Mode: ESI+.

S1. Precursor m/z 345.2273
picco 291.1952: 1.00 (C18H27O3+ (loss of 3 H2O)) | picco 109.0648: 0.69 (C7H9O+) | picco 123.0804: 0.42 (C8H11O+) | picco 81.0701: 0.31 (C6H9+) | picco 95.0493: 0.28 (C6H7O+) | picco 273.1845: 0.27 (C18H25O2+ (loss of H8O4)) | picco 327.1590: 0.25 | picco 131.0857: 0.25 (C10H11+) | picco 119.0854: 0.24 (C9H11+) | picco 113.0596: 0.22 (C6H9O2+) | picco 93.0698: 0.22 (C7H9+) | picco 149.0963: 0.22 (C10H13O+) | picco 121.1013: 0.21 (C9H13+) | picco 95.0854: 0.21 (C7H11+) | picco 299.1638: 0.20 | picco 159.1168: 0.19 (C12H15+) | picco 107.0855: 0.19 (C8H11+) | picco 145.1011: 0.18 (C11H13+)
Assignment: C18H33O6+; most likely C18H32O6 as [M+H]+. No structure assigned. It comes off at 380 s.
Possible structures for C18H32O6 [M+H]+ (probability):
- delta14-9-PhytoF, CCC(O)C=CC(O)C1CC(O)C(CCCCCCCC(=O)O)O1 (8%)
- FA 18:2+4O, CCC(O)C1CC(O)C(C=CC(O)CCCCCCCC(=O)O)O1 (5%)
- delta14-10-PhytoF, CCC(O)C=CC1OC(C(O)CCCCCCCC(=O)O)CC1O (4%)
- not listed (83%)

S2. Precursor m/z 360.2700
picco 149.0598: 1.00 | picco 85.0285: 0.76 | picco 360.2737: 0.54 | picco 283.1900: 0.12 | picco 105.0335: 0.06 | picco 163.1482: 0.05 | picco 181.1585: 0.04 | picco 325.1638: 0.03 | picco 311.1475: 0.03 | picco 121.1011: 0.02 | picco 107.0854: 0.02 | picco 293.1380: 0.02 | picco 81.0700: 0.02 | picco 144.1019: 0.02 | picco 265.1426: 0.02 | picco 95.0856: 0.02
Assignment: No confident match or formula. It comes off at 389 s.

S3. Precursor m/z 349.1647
picco 349.1642: 1.00 (C19H25O6+ precursor) | picco 153.1273: 0.56 (C10H17O+) | picco 331.1537: 0.47 (C19H23O5+ (loss of H2O)) | picco 257.1530: 0.36 (C17H21O2+ (loss of C2H4O4)) | picco 303.1590: 0.36 (C18H23O4+ (loss of CH2O2)) | picco 285.1484: 0.36 (C18H21O3+ (loss of CH2O2 + H2O)) | picco 243.1379: 0.34 (C16H19O2+) | picco 331.1905: 0.33 | picco 271.1331: 0.29 (C17H19O3+ (loss of C2H6O3)) | picco 162.0222: 0.29 | picco 171.1169: 0.27 (C13H15+) | picco 313.1432: 0.26 (C19H21O4+ (loss of 2 H2O)) | picco 173.0967: 0.26 (C12H13O+) | picco 157.1009: 0.24 (C12H13+) | picco 211.1119: 0.24 (C15H15O+) | picco 225.1273: 0.24 (C16H17O+) | picco 107.0856: 0.24 (C8H11+) | picco 93.0700: 0.24 (C7H9+)
Assignment: Ion formula C19H25O6+; adduct and structure open. It comes off at 390 s.

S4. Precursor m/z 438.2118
picco 403.1746: 1.00 (C22H27O7+ (loss of H2O + NH3)) | picco 421.1880: 0.70 | picco 357.1696: 0.53 (C21H25O5+ (loss of CH7NO3)) | picco 385.1613: 0.52 | picco 375.1820: 0.42 | picco 343.1544: 0.39 (C20H23O5+ (loss of C2H9NO3)) | picco 406.2205: 0.38 | picco 325.1431: 0.35 (C20H21O4+) | picco 339.1583: 0.32 (C21H23O4+ (loss of CH9NO4)) | picco 315.1586: 0.28 (C19H23O4+) | picco 311.1635: 0.27 (C20H23O3+) | picco 385.2108: 0.27 (C19H31NO7+•) | picco 297.1477: 0.27 (C19H21O3+) | picco 371.1485: 0.24 (C21H23O6+ (loss of CH9NO2)) | picco 269.1539: 0.24 (C18H21O2+) | picco 389.1592: 0.24 (C21H25O7+ (loss of CH7NO)) | picco 329.1747: 0.24 (C20H25O4+) | picco 81.0701: 0.23 (C6H9+)
Assignment: Ion formula C22H32NO8+; adduct and structure open. It comes off at 395 s.

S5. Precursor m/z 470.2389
picco 417.1924: 1.00 (C23H29O7+ (loss of 2 H2O + NH3)) | picco 435.2024: 0.47 (C23H31O8+ (loss of H2O + NH3)) | picco 389.1534: 0.39 | picco 99.0440: 0.37 (C5H7O2+) | picco 435.1498: 0.37 | picco 453.1680: 0.32 | picco 357.1713: 0.31 | picco 421.1480: 0.30 | picco 375.1415: 0.28 | picco 371.1865: 0.28 (C22H27O5+ (loss of CH9NO4)) | picco 399.1790: 0.28 (C23H27O6+ (loss of H9NO3)) | picco 329.1383: 0.28 | picco 389.2033: 0.28 (C18H31NO8+•) | picco 135.0804: 0.26 (C9H11O+) | picco 339.1586: 0.25 (C21H23O4+) | picco 343.1542: 0.23 (C20H23O5+) | picco 119.0857: 0.22 (C9H11+) | picco 89.0597: 0.22 (C4H9O2+)
Assignment: Ion formula C23H36NO9+; adduct and structure open. It comes off at 396 s.

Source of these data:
Source given for the study: environmental samples
MS platform: Q Exactive
Sample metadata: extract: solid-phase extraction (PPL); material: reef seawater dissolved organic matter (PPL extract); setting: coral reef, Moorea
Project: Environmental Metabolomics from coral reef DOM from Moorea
